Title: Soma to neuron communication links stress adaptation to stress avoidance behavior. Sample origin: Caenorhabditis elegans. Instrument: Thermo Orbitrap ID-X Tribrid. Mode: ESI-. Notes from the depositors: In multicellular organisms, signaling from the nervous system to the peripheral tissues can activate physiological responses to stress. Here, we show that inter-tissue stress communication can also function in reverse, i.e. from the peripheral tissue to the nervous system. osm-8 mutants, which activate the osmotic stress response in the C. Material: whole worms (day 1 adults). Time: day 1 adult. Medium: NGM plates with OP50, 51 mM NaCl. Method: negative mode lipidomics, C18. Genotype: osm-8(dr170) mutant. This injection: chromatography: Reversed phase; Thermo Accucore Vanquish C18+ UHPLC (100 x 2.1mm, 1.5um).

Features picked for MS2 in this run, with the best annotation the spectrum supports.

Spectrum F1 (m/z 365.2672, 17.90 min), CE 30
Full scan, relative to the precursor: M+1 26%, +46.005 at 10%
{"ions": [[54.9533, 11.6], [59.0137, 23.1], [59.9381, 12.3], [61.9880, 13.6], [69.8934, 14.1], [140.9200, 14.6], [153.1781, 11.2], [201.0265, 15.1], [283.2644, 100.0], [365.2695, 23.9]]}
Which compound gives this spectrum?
No confident match or formula.

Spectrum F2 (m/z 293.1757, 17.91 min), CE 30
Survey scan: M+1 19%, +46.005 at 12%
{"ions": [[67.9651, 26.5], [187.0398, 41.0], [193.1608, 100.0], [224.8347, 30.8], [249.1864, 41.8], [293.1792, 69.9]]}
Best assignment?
Unassigned.

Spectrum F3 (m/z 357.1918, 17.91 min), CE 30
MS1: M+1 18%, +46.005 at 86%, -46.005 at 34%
{"ions": [[59.0140, 100.0, "C2H3O2-"], [87.0089, 40.9, "C3H3O3-"], [97.0663, 30.1, "C6H9O-"], [338.0741, 28.0], [357.1894, 47.1, "precursor"]]}
What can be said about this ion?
Composition C18H29O7-; not identified further.

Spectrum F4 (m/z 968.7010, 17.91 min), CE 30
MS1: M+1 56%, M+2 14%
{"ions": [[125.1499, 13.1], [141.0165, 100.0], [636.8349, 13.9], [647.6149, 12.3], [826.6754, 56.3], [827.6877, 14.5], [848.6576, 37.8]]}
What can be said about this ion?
No confident match or formula.

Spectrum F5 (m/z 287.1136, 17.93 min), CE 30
{"ions": [[59.0138, 100.0, "C2H3O2-"], [185.9625, 4.9], [203.9736, 9.8], [227.9729, 19.0], [287.1144, 7.6, "precursor"]]}
Best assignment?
Composition C13H19O7-; not identified further. Possibly formed in the source.

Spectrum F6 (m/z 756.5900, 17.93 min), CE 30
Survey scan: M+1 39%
{"ions": [[281.2508, 4.6], [295.2643, 100.0, "C19H35O2-"], [295.3071, 4.2], [296.2689, 6.1], [309.2805, 7.4, "C20H37O2-"], [478.3326, 8.5], [756.5988, 14.2, "precursor"]]}
Best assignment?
Likely formula C43H84NO7P ([M-H]-, ion C43H83NO7P-). Likely class: Glycerophospholipids.

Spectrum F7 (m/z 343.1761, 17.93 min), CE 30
{"ions": [[59.0139, 100.0, "C2H3O2-"], [87.0090, 33.0, "C3H3O3-"], [121.9496, 34.5], [161.0795, 36.6]]}
Which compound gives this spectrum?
Composition C17H27O7-; not identified further.

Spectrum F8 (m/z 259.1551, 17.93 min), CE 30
{"ions": [[59.0139, 62.6, "C2H3O2-"], [70.0205, 17.5], [87.0087, 100.0, "C3H3O3-"], [99.0451, 30.5, "C5H7O2-"], [121.0298, 23.3, "C7H5O2-"], [259.1528, 44.2, "precursor"]]}
What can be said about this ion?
Composition C13H23O5-; not identified further.

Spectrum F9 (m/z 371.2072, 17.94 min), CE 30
{"ions": [[59.0139, 100.0, "C2H3O2-"], [143.0724, 27.2], [168.1103, 22.7], [194.1853, 22.9]]}
Annotation?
Composition C19H31O7-; not identified further.

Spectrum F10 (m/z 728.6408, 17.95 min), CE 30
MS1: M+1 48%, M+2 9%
{"ions": [[281.2487, 17.9, "C18H33O2-"], [383.3531, 15.2, "C24H47O3-"], [426.3955, 9.6, "C26H52NO3-"], [438.3948, 8.4, "C27H52NO3-"], [668.6200, 100.0, "C41H82NO5-"], [669.6237, 16.4]]}
Annotation?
Likely formula C41H83NO5 ([M+CH3COO]-, ion C43H86NO7-).

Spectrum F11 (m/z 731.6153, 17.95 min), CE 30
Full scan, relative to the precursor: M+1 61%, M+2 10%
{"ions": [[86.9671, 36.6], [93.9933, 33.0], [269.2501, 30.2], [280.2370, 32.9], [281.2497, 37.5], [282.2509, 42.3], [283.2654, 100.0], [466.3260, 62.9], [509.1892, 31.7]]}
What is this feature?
Unassigned.

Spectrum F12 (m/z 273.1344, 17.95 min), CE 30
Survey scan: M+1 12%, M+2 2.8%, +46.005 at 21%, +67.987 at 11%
{"ions": [[59.0140, 73.4, "C2H3O2-"], [61.0166, 27.5], [67.0581, 24.3], [80.9733, 21.5], [87.0092, 39.5, "C3H3O3-"], [110.0484, 20.5], [169.0874, 34.3, "C9H13O3-"], [213.0774, 77.4, "C10H13O5-"], [273.1350, 100.0, "precursor"]]}
Which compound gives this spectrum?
Composition C13H21O6-; not identified further.

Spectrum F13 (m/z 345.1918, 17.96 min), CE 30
{"ions": [[59.0139, 100.0, "C2H3O2-"], [73.0293, 20.2, "C3H5O2-"], [87.0090, 37.1, "C3H3O3-"], [99.0794, 19.0], [113.0616, 29.2, "C6H9O2-"], [137.0097, 15.7, "C3H5O6-"], [324.0194, 16.0]]}
Annotation?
Composition C17H29O7-; not identified further.

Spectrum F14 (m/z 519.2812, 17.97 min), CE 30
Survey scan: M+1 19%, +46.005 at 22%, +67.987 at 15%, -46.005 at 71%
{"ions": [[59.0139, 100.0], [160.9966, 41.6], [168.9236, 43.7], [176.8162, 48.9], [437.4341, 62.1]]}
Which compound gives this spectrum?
No confident match or formula.

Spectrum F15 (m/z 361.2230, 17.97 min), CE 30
{"ions": [[59.0139, 100.0, "C2H3O2-"], [84.0467, 22.9], [97.0662, 24.0, "C6H9O-"], [240.2859, 25.1], [247.2452, 22.8]]}
What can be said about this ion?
Composition C18H33O7-; not identified further.

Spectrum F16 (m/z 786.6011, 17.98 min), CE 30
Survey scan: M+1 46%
{"ions": [[140.0125, 5.0, "C2H7NO4P-"], [267.2330, 100.0, "C17H31O2-"], [268.2369, 4.3], [281.2504, 6.0], [295.2639, 16.5, "C19H35O2-"], [311.2979, 6.6], [339.3271, 32.1, "C22H43O2-"], [361.1332, 7.4], [786.6063, 15.0, "precursor"]]}
What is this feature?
Level 3: PE 17:1_22:0 | C44H86NO8P | [M-H]-.

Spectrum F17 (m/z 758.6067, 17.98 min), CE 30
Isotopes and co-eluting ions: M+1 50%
{"ions": [[281.2486, 100.0, "C18H33O2-"], [282.2518, 6.2], [295.2641, 33.2, "C19H35O2-"], [309.2804, 48.2, "C20H37O2-"], [466.3308, 5.3, "C23H49NO6P-"], [494.3652, 6.3], [758.6082, 30.2, "precursor"]]}
Annotation?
Composition C43H85NO7P-; not identified further.

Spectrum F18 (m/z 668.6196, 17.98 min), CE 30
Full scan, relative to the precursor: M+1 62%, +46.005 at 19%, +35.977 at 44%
{"ions": [[100.9344, 8.3], [161.9757, 8.5], [184.0014, 7.5], [337.3476, 12.9, "C23H45O-"], [378.3744, 7.7, "C25H48NO-"], [383.3532, 22.4, "C24H47O3-"], [414.0788, 8.3], [426.3951, 17.7, "C26H52NO3-"], [438.3949, 14.8, "C27H52NO3-"], [595.3309, 8.2], [608.5994, 21.7, "C39H78NO3-"], [668.6187, 100.0, "precursor"]]}
Best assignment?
Composition C41H82NO5-; not identified further.

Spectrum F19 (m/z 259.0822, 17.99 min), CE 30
{"ions": [[57.0348, 15.8, "C3H5O-"], [59.0138, 62.5, "C2H3O2-"], [69.9745, 16.8], [73.0298, 24.6, "C3H5O2-"], [87.0085, 100.0, "C3H3O3-"], [97.0667, 16.1, "C6H9O-"], [99.0453, 17.9, "C5H7O2-"], [229.9686, 14.1], [259.0851, 31.3, "precursor"]]}
What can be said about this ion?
Composition C11H15O7-; not identified further.

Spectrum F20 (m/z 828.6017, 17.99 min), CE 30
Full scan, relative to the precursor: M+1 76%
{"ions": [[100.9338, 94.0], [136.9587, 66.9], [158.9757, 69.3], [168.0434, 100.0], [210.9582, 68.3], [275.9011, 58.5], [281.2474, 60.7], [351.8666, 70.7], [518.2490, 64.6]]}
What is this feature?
Not annotated.

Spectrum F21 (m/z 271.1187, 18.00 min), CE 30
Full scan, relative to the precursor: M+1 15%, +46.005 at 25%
{"ions": [[57.0346, 15.2, "C3H5O-"], [59.0138, 41.5, "C2H3O2-"], [61.9883, 7.9], [73.0293, 13.4, "C3H5O2-"], [85.0295, 6.5, "C4H5O2-"], [87.0086, 39.3, "C3H3O3-"], [87.0453, 6.5, "C4H7O2-"], [97.0658, 16.1, "C6H9O-"], [99.0451, 11.3, "C5H7O2-"], [111.0450, 10.0, "C6H7O2-"], [113.0606, 9.6, "C6H9O2-"], [121.0297, 6.7, "C7H5O2-"], [127.0396, 7.8, "C6H7O3-"], [129.0555, 7.2, "C6H9O3-"], [139.0763, 8.3, "C8H11O2-"], [143.0713, 8.5, "C7H11O3-"], [155.0714, 6.4, "C8H11O3-"], [173.0453, 13.1, "C7H9O5-"], [183.1027, 26.4, "C10H15O3-"], [211.9190, 15.9], [213.1498, 15.8], [225.1865, 9.9], [227.1288, 21.9, "C12H19O4-"], [229.9298, 26.8], [238.8699, 13.3], [253.1097, 8.0], [253.1794, 8.6], [271.1194, 100.0, "precursor"]]}
What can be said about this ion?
Composition C13H19O6-; not identified further.

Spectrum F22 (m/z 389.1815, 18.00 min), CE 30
{"ions": [[59.0138, 100.0, "C2H3O2-"]]}
Identity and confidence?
Composition C18H29O9-; not identified further.
